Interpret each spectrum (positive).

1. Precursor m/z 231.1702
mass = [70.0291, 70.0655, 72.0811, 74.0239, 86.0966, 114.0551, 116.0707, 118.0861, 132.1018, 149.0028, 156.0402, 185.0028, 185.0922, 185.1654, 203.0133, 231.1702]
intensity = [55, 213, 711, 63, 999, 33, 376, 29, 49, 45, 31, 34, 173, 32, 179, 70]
assignment = ["C3H4NO+ (C8H19NO2 lost)", "C4H8N+ (C7H15NO3 lost)", "C4H10N+ (C7H13NO3 lost)", "C2H4NO2+ (C9H19NO lost)", "C5H12N+ (C6H11NO3 lost)", "", "C5H10NO2+ (C6H13NO lost)", "", "C6H14NO2+ (C5H9NO lost)", "", "", "", "", "", "", "C11H23N2O3+ (precursor)"]
Call: C11H23N2O3+; most likely C11H22N2O3 as [M+H]+. No structure assigned. Class: Carboxylic acids and derivatives. (p = 0.95). Retention 2.6 min.

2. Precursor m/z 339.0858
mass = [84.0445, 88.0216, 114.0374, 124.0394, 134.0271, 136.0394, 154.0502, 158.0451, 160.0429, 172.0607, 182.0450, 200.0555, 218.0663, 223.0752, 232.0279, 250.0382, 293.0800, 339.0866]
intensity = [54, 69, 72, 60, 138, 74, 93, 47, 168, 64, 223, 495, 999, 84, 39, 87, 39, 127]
assignment = ["C4H6NO+", "C3H6NS+", "C5H8NS+", "C6H6NO2+", "C4H8NO2S+", "C7H6NO2+", "C7H8NO3+ (C4H11NO5S lost)", "C6H8NO4+ (C5H11NO4S lost)", "C6H10NO2S+ (C5H9NO6 lost)", "C7H10NO4+ (C4H9NO4S lost)", "C8H8NO4+ (C3H11NO4S lost)", "C8H10NO5+ (C3H9NO3S lost)", "C8H12NO6+ (C3H7NO2S lost)", "C7H15N2O4S+ (C4H4O4 lost)", "", "C8H12NO6S+ (C3H7NO2 lost)", "", "C11H19N2O8S+ (precursor)"]
Call: Ion C11H19N2O8S+; neutral C11H18N2O8S, RDBE 4; structure open. Retention 2.7 min.

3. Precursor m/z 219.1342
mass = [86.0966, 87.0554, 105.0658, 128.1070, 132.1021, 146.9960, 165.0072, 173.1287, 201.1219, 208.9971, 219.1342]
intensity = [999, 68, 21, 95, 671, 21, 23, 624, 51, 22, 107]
assignment = ["C5H12N+ (C4H7NO4 lost)", "C3H7N2O+ (C6H12O3 lost)", "", "", "C6H14NO2+ (C3H5NO2 lost)", "", "", "C8H17N2O2+ (CH2O2 lost)", "", "", "C9H19N2O4+ (precursor)"]
Call: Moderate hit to Serylleucine, CC(C)CC(NC(=O)C(N)CO)C(=O)O; C9H18N2O4 as [M+H]+. The formula is firmer than the structure. Compound class: Organic acids and derivatives > Carboxylic acids and derivatives. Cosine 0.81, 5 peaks. Retention 2.7 min.

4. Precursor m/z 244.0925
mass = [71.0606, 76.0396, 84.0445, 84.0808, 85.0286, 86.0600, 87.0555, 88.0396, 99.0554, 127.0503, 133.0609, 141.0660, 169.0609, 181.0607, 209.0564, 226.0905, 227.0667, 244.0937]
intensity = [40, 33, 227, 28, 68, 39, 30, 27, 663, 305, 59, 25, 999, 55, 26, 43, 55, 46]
assignment = ["", "", "C4H6NO+ (C5H8N2O4 lost)", "", "C4H5O2+ (C5H9N3O3 lost)", "", "", "", "C4H7N2O+ (C5H7NO4 lost)", "C5H7N2O2+ (C4H7NO3 lost)", "C4H9N2O3+ (C5H5NO2 lost)", "", "C7H9N2O3+ (C2H5NO2 lost)", "C8H9N2O3+ (CH5NO2 lost)", "", "", "C9H11N2O5+ (NH3 lost)", "C9H14N3O5+ (precursor)"]
Call: The ion is C9H14N3O5+. (p = 1.00). Retention 2.7 min.

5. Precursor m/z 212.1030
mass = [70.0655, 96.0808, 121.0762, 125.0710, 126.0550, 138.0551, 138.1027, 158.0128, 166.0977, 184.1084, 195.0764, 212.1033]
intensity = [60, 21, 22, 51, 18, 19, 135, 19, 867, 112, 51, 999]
assignment = ["C4H8N+ (C5H6N2O3 lost)", "", "", "C6H9N2O+ (C3H5NO2 lost)", "", "", "C7H12N3+ (C2H2O3 lost)", "", "C8H12N3O+ (CH2O2 lost)", "C8H14N3O2+ (CO lost)", "C9H11N2O3+ (NH3 lost)", "C9H14N3O3+ (precursor)"]
Call: The ion is C9H14N3O3+. Class: Carboxylic acids and derivatives. (p = 1.00). Retention 2.7 min.

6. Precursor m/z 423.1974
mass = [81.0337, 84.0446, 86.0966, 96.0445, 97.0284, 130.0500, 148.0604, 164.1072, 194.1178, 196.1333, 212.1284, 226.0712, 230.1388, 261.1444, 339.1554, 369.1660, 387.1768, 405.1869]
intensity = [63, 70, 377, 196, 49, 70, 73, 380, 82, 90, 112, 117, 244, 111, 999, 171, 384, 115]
assignment = ["C5H5O+", "C4H6NO+", "C5H12N+", "C5H6NO+", "C5H5O2+", "C5H8NO3+", "C5H10NO4+", "C10H14NO+", "C11H16NO2+", "C11H18NO2+", "C11H18NO3+", "C10H12NO5+ (C7H19NO5 lost)", "C11H20NO4+ (C6H11NO6 lost)", "C11H21N2O5+ (C6H10O5 lost)", "C16H23N2O6+ (CH8O4 lost)", "C17H25N2O7+ (3 H2O lost)", "C17H27N2O8+ (2 H2O lost)", "C17H29N2O9+ (H2O lost)"]
Call: C17H31N2O10+; most likely C17H30N2O10 as [M+H]+. No structure assigned. Class: Carboxylic acids and derivatives. (p = 0.98). Retention 2.7 min.
Chance of each structure for C17H30N2O10 [M+H]+: CC(C)CC(NCC(=O)C(O)C(O)C(O)CO)C(=O)NC(CCC(=O)O)C(=O)O (in silico): 0.14; N-Fructosyl isoleucylglutamate, CCC(C)C(NCC1(O)OCC(O)C(O)C1O)C(=O)NC(CCC(=O)O)C(=O)O: 0.05; CCC(C)C(NCC(=O)C(O)C(O)C(O)CO)C(=O)NC(CCC(=O)O)C(=O)O (in silico): 0.03; none of these: 0.78

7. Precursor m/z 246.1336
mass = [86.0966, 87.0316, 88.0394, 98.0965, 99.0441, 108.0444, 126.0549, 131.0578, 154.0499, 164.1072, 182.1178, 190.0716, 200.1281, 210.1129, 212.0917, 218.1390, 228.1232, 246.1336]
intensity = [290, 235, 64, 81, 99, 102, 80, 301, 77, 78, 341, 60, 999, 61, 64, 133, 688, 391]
assignment = ["C5H12N+ (C6H8O5 lost)", "", "C3H6NO2+ (C8H14O3 lost)", "C6H12N+ (C5H8O5 lost)", "C5H7O2+ (C6H13NO3 lost)", "C6H6NO+ (C5H14O4 lost)", "C6H8NO2+ (C5H12O3 lost)", "", "", "C10H14NO+ (CH6O4 lost)", "C10H16NO2+ (CH2O2 + H2O lost)", "C7H12NO5+ (C4H8 lost)", "C10H18NO3+ (CH2O2 lost)", "C11H16NO3+ (2 H2O lost)", "C10H14NO4+ (CH6O lost)", "C10H20NO4+ (CO lost)", "C11H18NO4+ (H2O lost)", "C11H20NO5+ (precursor)"]
Call: The ion is C11H20NO5+. (p = 1.00). Retention 2.7 min.

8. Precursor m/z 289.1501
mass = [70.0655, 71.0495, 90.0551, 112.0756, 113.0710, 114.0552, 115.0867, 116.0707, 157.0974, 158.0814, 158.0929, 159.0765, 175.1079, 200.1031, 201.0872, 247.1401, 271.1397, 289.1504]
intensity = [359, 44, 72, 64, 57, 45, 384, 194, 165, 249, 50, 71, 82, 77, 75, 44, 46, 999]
assignment = ["C4H8N+", "C4H7O+", "C3H8NO2+ (C8H13N3O3 lost)", "C6H10NO+ (C5H11N3O4 lost)", "C5H9N2O+ (C6H12N2O4 lost)", "C5H8NO2+ (C6H13N3O3 lost)", "C5H11N2O+ (C6H10N2O4 lost)", "C5H10NO2+ (C6H11N3O3 lost)", "C7H13N2O2+ (C4H8N2O3 lost)", "C7H12NO3+ (C4H9N3O2 lost)", "C6H12N3O2+ (C5H9NO3 lost)", "C6H11N2O3+ (C5H10N2O2 lost)", "C7H15N2O3+ (C4H6N2O2 lost)", "C8H14N3O3+ (C3H7NO2 lost)", "C8H13N2O4+ (C3H8N2O lost)", "C9H19N4O4+ (C2H2O lost)", "C11H19N4O4+ (H2O lost)", "C11H21N4O5+ (precursor)"]
Call: C11H21N4O5+; most likely C11H20N4O5 as [M+H]+. No structure assigned. Class: Carboxylic acids and derivatives. (p = 0.92). Retention 2.8 min.

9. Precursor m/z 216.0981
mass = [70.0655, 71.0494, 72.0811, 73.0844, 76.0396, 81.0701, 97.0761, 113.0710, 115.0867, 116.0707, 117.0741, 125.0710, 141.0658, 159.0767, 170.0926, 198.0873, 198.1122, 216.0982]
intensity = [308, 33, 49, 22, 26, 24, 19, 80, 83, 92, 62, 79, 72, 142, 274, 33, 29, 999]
assignment = ["C4H8N+ (C4H6N2O4 lost)", "C4H7O+ (C4H7N3O3 lost)", "C4H10N+ (C4H4N2O4 lost)", "", "C2H6NO2+ (C6H8N2O2 lost)", "C6H9+ (C2H5N3O4 lost)", "C5H9N2+ (C3H5NO4 lost)", "C5H9N2O+ (C3H5NO3 lost)", "C5H11N2O+ (C3H3NO3 lost)", "C5H10NO2+ (C3H4N2O2 lost)", "", "C6H9N2O+ (C2H5NO3 lost)", "C6H9N2O2+ (C2H5NO2 lost)", "C6H11N2O3+ (C2H3NO lost)", "C7H12N3O2+ (CH2O2 lost)", "C8H12N3O3+ (H2O lost)", "", "C8H14N3O4+ (precursor)"]
Call: C8H14N3O4+; most likely C8H13N3O4 as [M+H]+. No structure assigned. Class: Carboxylic acids and derivatives. (p = 0.77). Retention 2.8 min.

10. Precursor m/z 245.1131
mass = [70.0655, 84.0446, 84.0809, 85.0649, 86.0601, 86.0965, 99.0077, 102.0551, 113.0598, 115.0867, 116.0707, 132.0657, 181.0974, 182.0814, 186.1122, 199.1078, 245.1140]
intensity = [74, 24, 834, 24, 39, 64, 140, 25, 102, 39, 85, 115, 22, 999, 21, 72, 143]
assignment = ["C4H8N+ (C6H9NO5 lost)", "", "C5H10N+ (C5H7NO5 lost)", "", "", "C5H12N+ (C5H5NO5 lost)", "C4H3O3+ (C6H14N2O2 lost)", "", "C6H9O2+ (C4H8N2O3 lost)", "", "C5H10NO2+ (C5H7NO3 lost)", "C5H10NO3+ (C5H7NO2 lost)", "", "C9H12NO3+ (CH5NO2 lost)", "", "C9H15N2O3+ (CH2O2 lost)", "C10H17N2O5+ (precursor)"]
Call: C10H17N2O5+; most likely C10H16N2O5 as [M+H]+. No structure assigned. Class: Carboxylic acids and derivatives. (p = 0.99). Retention 2.8 min.
Chance of each structure for C10H16N2O5 [M+H]+: NC(CCCCNC(=O)C=CC(=O)O)C(=O)O (in silico): 0.20; 6-amino-2-[[(Z)-3-carboxyprop-2-enoyl]amino]hexanoic acid, NCCCCC(NC(=O)C=CC(=O)O)C(=O)O: 0.10; none of these: 0.70

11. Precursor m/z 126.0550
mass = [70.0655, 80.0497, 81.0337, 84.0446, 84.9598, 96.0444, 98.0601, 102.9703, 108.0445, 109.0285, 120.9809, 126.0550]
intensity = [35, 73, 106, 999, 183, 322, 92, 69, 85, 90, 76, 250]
assignment = ["", "C5H6N+ (CH2O2 lost)", "C5H5O+ (CH3NO lost)", "C4H6NO+ (C2H2O lost)", "", "C5H6NO+ (CH2O lost)", "C5H8NO+ (CO lost)", "", "C6H6NO+ (H2O lost)", "C6H5O2+ (NH3 lost)", "", "C6H8NO2+ (precursor)"]
Call: The ion is C6H8NO2+. Possibly formed in the source. (p = 1.00). Retention 2.8 min.

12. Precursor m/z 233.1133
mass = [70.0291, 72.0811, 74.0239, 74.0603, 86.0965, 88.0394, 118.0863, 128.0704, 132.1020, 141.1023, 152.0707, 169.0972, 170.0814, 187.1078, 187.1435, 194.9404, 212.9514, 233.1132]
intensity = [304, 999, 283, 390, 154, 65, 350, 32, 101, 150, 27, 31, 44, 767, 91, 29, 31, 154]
assignment = ["C3H4NO+ (C6H13NO4 lost)", "C4H10N+ (C5H7NO5 lost)", "C2H4NO2+ (C7H13NO3 lost)", "C3H8NO+ (C6H9NO4 lost)", "C5H12N+ (C4H5NO5 lost)", "C3H6NO2+ (C6H11NO3 lost)", "C5H12NO2+ (C4H5NO3 lost)", "", "C6H14NO2+ (C3H3NO3 lost)", "C7H13N2O+ (C2H4O4 lost)", "", "", "C8H12NO3+ (CH5NO2 lost)", "C8H15N2O3+ (CH2O2 lost)", "", "", "", "C9H17N2O5+ (precursor)"]
Call: C9H17N2O5+; most likely C9H16N2O5 as [M+H]+. No structure assigned. Class: Carboxylic acids and derivatives. (p = 0.99). Retention 2.9 min.
Chance of each structure for C9H16N2O5 [M+H]+: CC(C)C(NC(=O)CC(N)C(=O)O)C(=O)O: 0.15; Aspartyl-Valine, CC(C)C(NC(=O)C(N)CC(=O)O)C(=O)O: 0.06; none of these: 0.79

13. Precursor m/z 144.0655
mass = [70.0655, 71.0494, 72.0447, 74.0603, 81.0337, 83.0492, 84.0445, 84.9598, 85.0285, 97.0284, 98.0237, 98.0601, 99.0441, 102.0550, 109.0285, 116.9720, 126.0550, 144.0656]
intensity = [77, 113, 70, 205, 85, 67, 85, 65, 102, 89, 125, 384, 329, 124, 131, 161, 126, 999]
assignment = ["C4H8N+ (C2H2O3 lost)", "C4H7O+ (C2H3NO2 lost)", "C3H6NO+ (C3H4O2 lost)", "C3H8NO+ (C3H2O2 lost)", "C5H5O+ (CH5NO2 lost)", "C5H7O+ (CH3NO2 lost)", "C4H6NO+ (C2H4O2 lost)", "", "C4H5O2+ (C2H5NO lost)", "C5H5O2+ (CH5NO lost)", "C4H4NO2+ (C2H6O lost)", "C5H8NO+ (CH2O2 lost)", "C5H7O2+ (CH3NO lost)", "C4H8NO2+ (C2H2O lost)", "C6H5O2+ (H2O + NH3 lost)", "", "C6H8NO2+ (H2O lost)", "C6H10NO3+ (precursor)"]
Call: The ion is C6H10NO3+. Possibly formed in the source. (p = 0.96). Retention 2.9 min.

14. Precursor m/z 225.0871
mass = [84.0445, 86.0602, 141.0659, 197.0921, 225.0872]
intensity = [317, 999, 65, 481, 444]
assignment = ["C4H6NO+ (C6H7NO3 lost)", "C4H8NO+ (C6H5NO3 lost)", "C6H9N2O2+ (C4H4O2 lost)", "C9H13N2O3+ (CO lost)", "C10H13N2O4+ (precursor)"]
Call: The ion is C10H13N2O4+. Class: Carboxylic acids and derivatives. (p = 1.00). Retention 2.9 min.
Chance of each structure: O=C(O)CCC1NC(=O)C2CC(O)CN2C1=O as [M+H-H2O]+ (in silico): 0.18; O=C1CC2C(=O)N3CC(O)CC3C(=O)N2C1 as [M+H]+: 0.05; none of these: 0.77

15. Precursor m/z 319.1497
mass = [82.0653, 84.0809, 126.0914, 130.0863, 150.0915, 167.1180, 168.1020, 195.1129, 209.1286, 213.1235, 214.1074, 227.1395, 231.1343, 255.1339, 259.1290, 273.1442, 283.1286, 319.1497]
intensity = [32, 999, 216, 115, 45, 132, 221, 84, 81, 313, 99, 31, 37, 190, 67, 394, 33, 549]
assignment = ["", "C5H10N+", "C7H12NO+ (C6H11NO6 lost)", "C6H12NO2+ (C7H11NO5 lost)", "C9H12NO+ (C4H11NO6 lost)", "C9H15N2O+ (C4H8O6 lost)", "C9H14NO2+ (C4H9NO5 lost)", "C10H15N2O2+ (C3H8O5 lost)", "C11H17N2O2+ (C2H6O5 lost)", "C10H17N2O3+ (C3H6O4 lost)", "C10H16NO4+ (C3H7NO3 lost)", "", "", "C12H19N2O4+ (CH2O2 + H2O lost)", "C11H19N2O5+ (C2H4O2 lost)", "C12H21N2O5+ (CH2O2 lost)", "", "C13H23N2O7+ (precursor)"]
Call: C13H23N2O7+; most likely C13H22N2O7 as [M+H]+. No structure assigned. Class: Carboxylic acids and derivatives. (p = 0.97). Retention 3.0 min.
Chance of each structure for C13H22N2O7 [M+H]+: CC(=O)NC(CCCCNC(CCC(=O)O)C(=O)O)C(=O)O (in silico): 0.20; CC(=O)NCCCCC(NC(CCC(=O)O)C(=O)O)C(=O)O (in silico): 0.04; none of these: 0.76

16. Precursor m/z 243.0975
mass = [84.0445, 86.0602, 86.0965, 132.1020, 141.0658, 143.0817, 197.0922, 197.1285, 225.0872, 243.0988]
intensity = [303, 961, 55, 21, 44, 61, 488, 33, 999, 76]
assignment = ["C4H6NO+ (C6H9NO4 lost)", "C4H8NO+ (C6H7NO4 lost)", "C5H12N+ (C5H3NO5 lost)", "", "", "", "C9H13N2O3+ (CH2O2 lost)", "", "C10H13N2O4+ (H2O lost)", "C10H15N2O5+ (precursor)"]
Call: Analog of PyroGlu-Pro (O=C1CCC(C(=O)N2CCCC2C(=O)O)N1); mass difference +15.9949, +O. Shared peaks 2, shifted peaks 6. That gives C10H14N2O5 ([M+H]+). The scaffold is a hypothesis. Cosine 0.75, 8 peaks. Retention 3.0 min.

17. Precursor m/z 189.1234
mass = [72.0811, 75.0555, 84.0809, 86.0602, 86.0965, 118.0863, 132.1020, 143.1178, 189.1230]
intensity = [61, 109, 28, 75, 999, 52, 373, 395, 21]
assignment = ["C4H10N+ (C4H7NO3 lost)", "C2H7N2O+ (C6H10O2 lost)", "", "C4H8NO+ (C4H9NO2 lost)", "C5H12N+ (C3H5NO3 lost)", "C5H12NO2+ (C3H5NO lost)", "C6H14NO2+ (C2H3NO lost)", "C7H15N2O+ (CH2O2 lost)", "C8H17N2O3+ (precursor)"]
Call: C8H17N2O3+; most likely C8H16N2O3 as [M+H]+. No structure assigned. Class: Carboxylic acids and derivatives. (p = 0.96). Retention 3.1 min.
Chance of each structure for C8H16N2O3 [M+H]+: Gly-Ile, CCC(C)C(NC(=O)CN)C(=O)O: 0.15; Gly-Leu, CC(C)CC(NC(=O)CN)C(=O)O: 0.12; none of these: 0.73

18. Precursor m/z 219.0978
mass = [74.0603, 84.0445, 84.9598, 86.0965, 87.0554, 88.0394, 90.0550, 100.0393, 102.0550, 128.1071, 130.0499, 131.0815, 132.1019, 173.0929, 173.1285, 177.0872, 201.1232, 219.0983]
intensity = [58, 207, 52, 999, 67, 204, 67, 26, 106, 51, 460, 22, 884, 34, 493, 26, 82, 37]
assignment = ["C3H8NO+ (C5H7NO4 lost)", "C4H6NO+ (C4H9NO4 lost)", "", "C5H12N+ (C3H3NO5 lost)", "C3H7N2O+ (C5H8O4 lost)", "C3H6NO2+ (C5H9NO3 lost)", "C3H8NO2+ (C5H7NO3 lost)", "", "C4H8NO2+ (C4H7NO3 lost)", "C7H14NO+ (CHNO4 lost)", "C5H8NO3+ (C3H7NO2 lost)", "", "C6H14NO2+ (C2HNO3 lost)", "", "", "", "", "C8H15N2O5+ (precursor)"]
Call: C8H15N2O5+; most likely C8H14N2O5 as [M+H]+. No structure assigned. Class: Carboxylic acids and derivatives. (p = 0.93). Retention 3.1 min.

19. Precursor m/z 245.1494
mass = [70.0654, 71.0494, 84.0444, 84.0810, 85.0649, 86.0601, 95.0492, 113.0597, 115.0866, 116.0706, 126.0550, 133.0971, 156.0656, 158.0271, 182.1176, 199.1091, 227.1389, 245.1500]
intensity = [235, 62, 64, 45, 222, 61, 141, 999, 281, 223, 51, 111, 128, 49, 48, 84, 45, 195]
assignment = ["C4H8N+ (C7H13NO4 lost)", "C4H7O+ (C7H14N2O3 lost)", "C4H6NO+ (C7H15NO3 lost)", "C5H10N+ (C6H11NO4 lost)", "C5H9O+ (C6H12N2O3 lost)", "C4H8NO+ (C7H13NO3 lost)", "C6H7O+ (C5H14N2O3 lost)", "C6H9O2+ (C5H12N2O2 lost)", "C5H11N2O+ (C6H10O3 lost)", "C5H10NO2+ (C6H11NO2 lost)", "C6H8NO2+ (C5H13NO2 lost)", "C5H13N2O2+ (C6H8O2 lost)", "C7H10NO3+ (C4H11NO lost)", "", "C10H16NO2+ (CH5NO2 lost)", "", "C11H19N2O3+ (H2O lost)", "C11H21N2O4+ (precursor)"]
Call: C11H21N2O4+; most likely C11H20N2O4 as [M+H]+. No structure assigned. Class: Carboxylic acids and derivatives. (p = 0.93). Retention 3.1 min.
Chance of each structure for C11H20N2O4 [M+H]+: CC(=CC(=O)NC(CCCN)C(=O)O)CCO (in silico): 0.11; CC(=CC(=O)NCCCC(N)C(=O)O)CCO (in silico): 0.07; none of these: 0.82

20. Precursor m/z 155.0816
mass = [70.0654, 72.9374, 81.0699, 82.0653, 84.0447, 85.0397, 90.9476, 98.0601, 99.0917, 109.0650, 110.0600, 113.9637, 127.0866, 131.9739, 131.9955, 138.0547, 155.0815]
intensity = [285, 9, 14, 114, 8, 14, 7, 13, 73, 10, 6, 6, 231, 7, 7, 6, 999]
assignment = ["C4H8N+ (C3H3NO2 lost)", "", "C6H9+ (CH2N2O2 lost)", "C5H8N+ (C2H3NO2 lost)", "", "C3H5N2O+ (C4H6O lost)", "", "C5H8NO+ (C2H3NO lost)", "C5H11N2+ (C2O2 lost)", "", "", "", "C6H11N2O+ (CO lost)", "", "", "", "C7H11N2O2+ (precursor)"]
Call: Cyclo-prolylglycine, O=C1NCC(=O)N2CCCC12 or a close isomer (C7H10N2O2, [M+H]+). Class: Carboxylic acids and derivatives. (p = 0.91). Retention 3.1 min.
Chance of each structure for C7H10N2O2 [M+H]+: Cyclo-prolylglycine, O=C1NCC(=O)N2CCCC12: 0.91; none of these: 0.09

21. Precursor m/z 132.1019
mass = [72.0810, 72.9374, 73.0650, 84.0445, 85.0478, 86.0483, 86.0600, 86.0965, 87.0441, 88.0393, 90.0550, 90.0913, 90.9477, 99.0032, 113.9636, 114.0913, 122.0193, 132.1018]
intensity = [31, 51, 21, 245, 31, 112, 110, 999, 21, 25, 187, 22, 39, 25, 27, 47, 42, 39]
assignment = ["", "", "", "C4H6NO+ (C2H8O lost)", "", "", "C4H8NO+ (C2H6O lost)", "C5H12N+ (CH2O2 lost)", "", "", "C3H8NO2+ (C3H6 lost)", "", "", "", "", "C6H12NO+ (H2O lost)", "", "C6H14NO2+ (precursor)"]
Call: C6H14NO2+; most likely C6H13NO2 as [M+H]+. No structure assigned. Class: Carboxylic acids and derivatives. (p = 0.95). Retention 3.1 min.
Chance of each structure for C6H13NO2 [M+H]+: Leucine, CC(C)CC(N)C(=O)O: 0.15; Isoleucine, CCC(C)C(N)C(=O)O: 0.05; none of these: 0.80

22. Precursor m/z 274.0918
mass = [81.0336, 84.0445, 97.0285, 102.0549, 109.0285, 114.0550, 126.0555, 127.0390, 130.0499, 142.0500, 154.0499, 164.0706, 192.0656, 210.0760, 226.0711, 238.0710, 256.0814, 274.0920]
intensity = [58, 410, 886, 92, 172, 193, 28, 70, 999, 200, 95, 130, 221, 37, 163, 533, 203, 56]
assignment = ["C5H5O+ (C6H11NO6 lost)", "C4H6NO+ (C7H10O6 lost)", "C5H5O2+ (C6H11NO5 lost)", "C4H8NO2+ (C7H8O5 lost)", "C6H5O2+ (C5H11NO5 lost)", "C5H8NO2+ (C6H8O5 lost)", "", "C6H7O3+ (C5H9NO4 lost)", "C5H8NO3+ (C6H8O4 lost)", "C6H8NO3+ (C5H8O4 lost)", "C7H8NO3+ (C4H8O4 lost)", "C9H10NO2+ (C2H6O5 lost)", "C10H10NO3+ (CH6O4 lost)", "", "C10H12NO5+ (CH4O2 lost)", "C11H12NO5+ (2 H2O lost)", "C11H14NO6+ (H2O lost)", "C11H16NO7+ (precursor)"]
Call: The ion is C11H16NO7+. Class: Carboxylic acids and derivatives. (p = 0.99). Retention 3.2 min.
Chance of each structure for C11H17NO8 [M+H-H2O]+: N-Fructosyl pyroglutamate, O=C(O)C1CCC(=O)N1CC1(O)OC(CO)C(O)C1O: 0.12; O=C(O)C1CCC(=O)N1CC1(O)OCC(O)C(O)C1O: 0.07; O=C(CN1C(=O)CCC1C(=O)O)C(O)C(O)C(O)CO: 0.04; none of these: 0.77

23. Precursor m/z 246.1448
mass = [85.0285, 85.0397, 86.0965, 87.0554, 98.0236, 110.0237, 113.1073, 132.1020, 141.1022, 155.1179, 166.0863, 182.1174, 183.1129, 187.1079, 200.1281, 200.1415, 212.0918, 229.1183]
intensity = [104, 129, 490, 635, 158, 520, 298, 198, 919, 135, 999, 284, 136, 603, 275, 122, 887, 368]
assignment = ["C4H5O2+ (C6H15N3O2 lost)", "C3H5N2O+ (C7H15NO3 lost)", "C5H12N+ (C5H8N2O4 lost)", "C3H7N2O+ (C7H13NO3 lost)", "C4H4NO2+ (C6H16N2O2 lost)", "C5H4NO2+ (C5H16N2O2 lost)", "C6H13N2+ (C4H7NO4 lost)", "C6H14NO2+ (C4H6N2O2 lost)", "C7H13N2O+ (C3H7NO3 lost)", "C8H15N2O+ (C2H5NO3 lost)", "C9H12NO2+ (CH8N2O2 lost)", "", "C9H15N2O2+ (CH5NO2 lost)", "C8H15N2O3+ (C2H5NO lost)", "", "", "", "C10H17N2O4+ (NH3 lost)"]
Call: C10H20N3O4+; most likely C10H19N3O4 as [M+H]+. No structure assigned. Class: Carboxylic acids and derivatives. (p = 0.97). Retention 3.2 min.
Chance of each structure for C10H19N3O4 [M+H]+: Asparaginyl-Isoleucine, CCC(C)C(NC(=O)C(N)CC(N)=O)C(=O)O: 0.18; Asn-Leu, CC(C)CC(NC(=O)C(N)CC(N)=O)C(=O)O: 0.04; none of these: 0.78

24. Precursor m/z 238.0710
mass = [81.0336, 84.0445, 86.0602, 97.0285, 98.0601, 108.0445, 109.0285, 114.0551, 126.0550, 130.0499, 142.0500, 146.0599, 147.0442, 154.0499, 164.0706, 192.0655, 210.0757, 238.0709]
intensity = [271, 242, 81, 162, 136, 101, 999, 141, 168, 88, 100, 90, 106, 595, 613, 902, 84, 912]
assignment = ["C5H5O+ (C6H7NO4 lost)", "C4H6NO+ (C7H6O4 lost)", "C4H8NO+ (C7H4O4 lost)", "C5H5O2+ (C6H7NO3 lost)", "C5H8NO+ (C6H4O4 lost)", "C6H6NO+ (C5H6O4 lost)", "C6H5O2+ (C5H7NO3 lost)", "C5H8NO2+ (C6H4O3 lost)", "C6H8NO2+ (C5H4O3 lost)", "C5H8NO3+ (C6H4O2 lost)", "C6H8NO3+ (C5H4O2 lost)", "C9H8NO+ (C2H4O4 lost)", "C9H7O2+ (C2H5NO3 lost)", "C7H8NO3+ (C4H4O2 lost)", "C9H10NO2+ (C2H2O3 lost)", "C10H10NO3+ (CH2O2 lost)", "C10H12NO4+ (CO lost)", "C11H12NO5+ (precursor)"]
Call: The ion is C11H12NO5+. (p = 1.00). Retention 3.2 min.

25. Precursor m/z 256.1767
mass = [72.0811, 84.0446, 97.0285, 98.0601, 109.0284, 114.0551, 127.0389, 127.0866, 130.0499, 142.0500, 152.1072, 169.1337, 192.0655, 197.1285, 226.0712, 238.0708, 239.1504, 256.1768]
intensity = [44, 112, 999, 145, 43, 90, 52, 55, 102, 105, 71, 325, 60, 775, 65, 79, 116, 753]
assignment = ["C4H10N+ (C7H12N4O2 lost)", "C4H6NO+ (C7H16N4O lost)", "C5H5O2+ (C6H17N5 lost)", "C5H8NO+ (C6H14N4O lost)", "C6H5O2+ (C5H17N5 lost)", "C5H8NO2+ (C6H14N4 lost)", "", "C6H11N2O+ (C5H11N3O lost)", "", "", "C9H14NO+ (C2H8N4O lost)", "C9H17N2O+ (C2H5N3O lost)", "", "C10H17N2O2+ (CH5N3 lost)", "", "", "C11H19N4O2+ (NH3 lost)", "C11H22N5O2+ (precursor)"]
Call: C11H22N5O2+; most likely C11H21N5O2 as [M+H]+. No structure assigned. (p = 0.99). Retention 3.3 min.
Chance of each structure for C11H21N5O2 [M+H]+: CC(C)C1NC(=O)C(CCCNC(=N)N)NC1=O (in silico): 0.15; none of these: 0.85

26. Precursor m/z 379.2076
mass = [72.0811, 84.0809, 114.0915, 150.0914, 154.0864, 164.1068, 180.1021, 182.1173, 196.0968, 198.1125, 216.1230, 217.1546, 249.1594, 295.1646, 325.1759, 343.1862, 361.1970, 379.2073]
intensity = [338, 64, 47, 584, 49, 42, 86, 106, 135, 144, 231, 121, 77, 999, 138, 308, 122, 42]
assignment = ["C4H10N+", "C5H10N+", "C6H12NO+", "C9H12NO+", "C8H12NO2+", "C10H14NO+", "C10H14NO2+ (C6H17NO6 lost)", "C10H16NO2+ (C6H15NO6 lost)", "C10H14NO3+ (C6H17NO5 lost)", "C10H16NO3+ (C6H15NO5 lost)", "C10H18NO4+ (C6H13NO4 lost)", "C10H21N2O3+ (C6H10O5 lost)", "C14H21N2O2+ (C2H10O6 lost)", "C15H23N2O4+ (CH8O4 lost)", "C16H25N2O5+ (3 H2O lost)", "C16H27N2O6+ (2 H2O lost)", "C16H29N2O7+ (H2O lost)", "C16H31N2O8+ (precursor)"]
Call: C16H31N2O8+; most likely C16H30N2O8 as [M+H]+. No structure assigned. Class: Carboxylic acids and derivatives. (p = 0.98). Retention 3.3 min.
Chance of each structure for C16H30N2O8 [M+H]+: CC(C)C(NC(=O)C(NCC(=O)C(O)C(O)C(O)CO)C(C)C)C(=O)O (in silico): 0.12; CC(C)C(NC(=O)C(NCC1(O)OC(CO)C(O)C1O)C(C)C)C(=O)O (in silico): 0.04; none of these: 0.84

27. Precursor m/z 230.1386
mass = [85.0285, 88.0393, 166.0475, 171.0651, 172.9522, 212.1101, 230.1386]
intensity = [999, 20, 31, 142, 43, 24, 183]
assignment = ["C4H5O2+ (C7H15NO2 lost)", "", "", "C8H11O4+ (C3H9N lost)", "", "", "C11H20NO4+ (precursor)"]
Call: Lipid: CAR 4:1 (C11H19NO4, [M+H]+). The chain is known only by its carbons and double bonds. Retention 3.4 min.

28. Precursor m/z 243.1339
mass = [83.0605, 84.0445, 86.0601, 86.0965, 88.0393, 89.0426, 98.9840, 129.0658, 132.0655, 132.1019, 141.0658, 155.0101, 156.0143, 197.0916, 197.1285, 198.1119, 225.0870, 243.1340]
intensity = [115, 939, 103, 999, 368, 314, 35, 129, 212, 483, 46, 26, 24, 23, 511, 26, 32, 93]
assignment = ["C4H7N2+ (C7H12O4 lost)", "C4H6NO+ (C7H13NO3 lost)", "C4H8NO+ (C7H11NO3 lost)", "C5H12N+ (C6H7NO4 lost)", "C3H6NO2+ (C8H13NO2 lost)", "", "", "C5H9N2O2+ (C6H10O2 lost)", "C5H10NO3+ (C6H9NO lost)", "C6H14NO2+ (C5H5NO2 lost)", "C6H9N2O2+ (C5H10O2 lost)", "", "", "", "C10H17N2O2+ (CH2O2 lost)", "", "", "C11H19N2O4+ (precursor)"]
Call: C11H19N2O4+; most likely C11H18N2O4 as [M+H]+. No structure assigned. Class: Carboxylic acids and derivatives. (p = 0.79). Retention 3.5 min.
Chance of each structure for C11H18N2O4 [M+H]+: 3-(5-butan-2-yl-3,6-dioxopiperazin-2-yl)propanoic acid, CCC(C)C1NC(=O)C(CCC(=O)O)NC1=O: 0.05; PyroglutamylIsoleucine, CCC(C)C(NC(=O)C1CCC(=O)N1)C(=O)O: 0.05; Pyroglutamylleucine, CC(C)CC(NC(=O)C1CCC(=O)N1)C(=O)O: 0.05; none of these: 0.85

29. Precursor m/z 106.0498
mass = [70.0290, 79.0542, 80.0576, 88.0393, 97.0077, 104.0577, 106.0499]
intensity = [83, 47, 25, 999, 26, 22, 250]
assignment = ["C3H4NO+ (2 H2O lost)", "", "", "C3H6NO2+ (H2O lost)", "", "", "C3H8NO3+ (precursor)"]
Call: C3H8NO3+; most likely C3H7NO3 as [M+H]+. No structure assigned. (p = 0.96). Retention 3.5 min.
Chance of each structure for C3H7NO3 [M+H]+: SERINE, NC(CO)C(=O)O: 0.07; 3,3-dihydroxypropanamide, NC(=O)CC(O)O: 0.05; none of these: 0.88

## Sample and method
Source: Penicillium
Mass spectrometer: Q Exactive
Study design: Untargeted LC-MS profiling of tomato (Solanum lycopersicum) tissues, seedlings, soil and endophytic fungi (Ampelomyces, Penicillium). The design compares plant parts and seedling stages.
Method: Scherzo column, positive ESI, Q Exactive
Material: fungal Mycelia
Time: 1 month
Extract: methanol-water (1:1)
Data set: Tomato Endophyte Positive Mode
